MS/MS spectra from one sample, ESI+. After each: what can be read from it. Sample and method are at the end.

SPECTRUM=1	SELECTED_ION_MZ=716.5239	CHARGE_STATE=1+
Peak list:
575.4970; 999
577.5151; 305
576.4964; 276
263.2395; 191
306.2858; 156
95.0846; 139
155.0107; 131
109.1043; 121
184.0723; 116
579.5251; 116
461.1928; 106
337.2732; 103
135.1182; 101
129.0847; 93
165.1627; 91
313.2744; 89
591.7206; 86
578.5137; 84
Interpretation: Composition C39H75NO8P+; not identified further. Class: Glycerophospholipids. Confidence 0.95. Observed at 8.7 min.
Assigned peaks: 95.0846 = C7H11+; 155.0107 = C3H8O5P+; 165.1627 = C12H21+; 184.0723 = C5H15NO4P+; 313.2744 = C19H37O3+; 337.2732 = C21H37O3+; 576.4964 = C36H66NO4+; 577.5151 = C37H69O4+; 578.5137 = C36H68NO4+

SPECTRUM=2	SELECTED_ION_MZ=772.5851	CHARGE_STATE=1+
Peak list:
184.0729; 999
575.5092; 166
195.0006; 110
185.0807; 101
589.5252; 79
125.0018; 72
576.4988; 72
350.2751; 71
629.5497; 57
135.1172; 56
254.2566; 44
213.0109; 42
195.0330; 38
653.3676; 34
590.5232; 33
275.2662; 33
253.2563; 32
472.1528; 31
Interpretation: Composition C43H83NO8P+; not identified further. Class: Glycerophospholipids. Confidence 0.97. Observed at 8.7 min.
Assigned peaks: 135.1172 = C10H15+; 184.0729 = C5H15NO4P+; 185.0807 = C9H13O4+; 576.4988 = C36H66NO4+; 629.5497 = C41H73O4+

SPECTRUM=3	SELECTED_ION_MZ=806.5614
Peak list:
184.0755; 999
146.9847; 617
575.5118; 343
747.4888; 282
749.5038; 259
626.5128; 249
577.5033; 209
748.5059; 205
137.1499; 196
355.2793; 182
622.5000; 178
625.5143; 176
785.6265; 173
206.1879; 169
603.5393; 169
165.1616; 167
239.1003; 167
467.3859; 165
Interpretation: No annotation. Observed at 8.6 min.

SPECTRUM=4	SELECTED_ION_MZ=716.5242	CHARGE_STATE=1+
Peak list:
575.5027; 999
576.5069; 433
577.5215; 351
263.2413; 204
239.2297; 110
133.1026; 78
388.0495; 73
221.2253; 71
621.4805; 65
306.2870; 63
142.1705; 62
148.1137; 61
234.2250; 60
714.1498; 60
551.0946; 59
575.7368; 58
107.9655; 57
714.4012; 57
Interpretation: Composition C39H75NO8P+; not identified further. Class: Glycerophospholipids. Confidence 0.92. Observed at 8.7 min.
Assigned peaks: 221.2253 = C16H29+; 575.5027 = C37H67O4+; 577.5215 = C37H69O4+; 621.4805 = C34H70O7P+

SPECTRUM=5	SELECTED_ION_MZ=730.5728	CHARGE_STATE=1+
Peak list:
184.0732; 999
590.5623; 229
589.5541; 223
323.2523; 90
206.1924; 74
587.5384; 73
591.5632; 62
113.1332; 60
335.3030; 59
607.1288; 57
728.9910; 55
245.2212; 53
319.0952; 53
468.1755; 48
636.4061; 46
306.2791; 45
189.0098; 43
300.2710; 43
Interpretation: Composition C41H81NO7P+; not identified further. Class: Glycerophospholipids. Confidence 0.99. Observed at 8.3 min.
Assigned peaks: 113.1332 = C8H17+; 184.0732 = C5H15NO4P+; 306.2791 = C20H36NO+; 587.5384 = C39H71O3+; 589.5541 = C39H73O3+; 590.5623 = C35H77NO3P+

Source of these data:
Mass spectrometer: maXis
Preparation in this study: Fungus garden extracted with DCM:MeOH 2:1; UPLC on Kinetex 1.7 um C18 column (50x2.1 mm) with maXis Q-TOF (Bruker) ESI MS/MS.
Method: C18 UHPLC, maXis Q-TOF ESI
Run type: standard
Data set: 20180213 NSF FGA metadata MassIVE
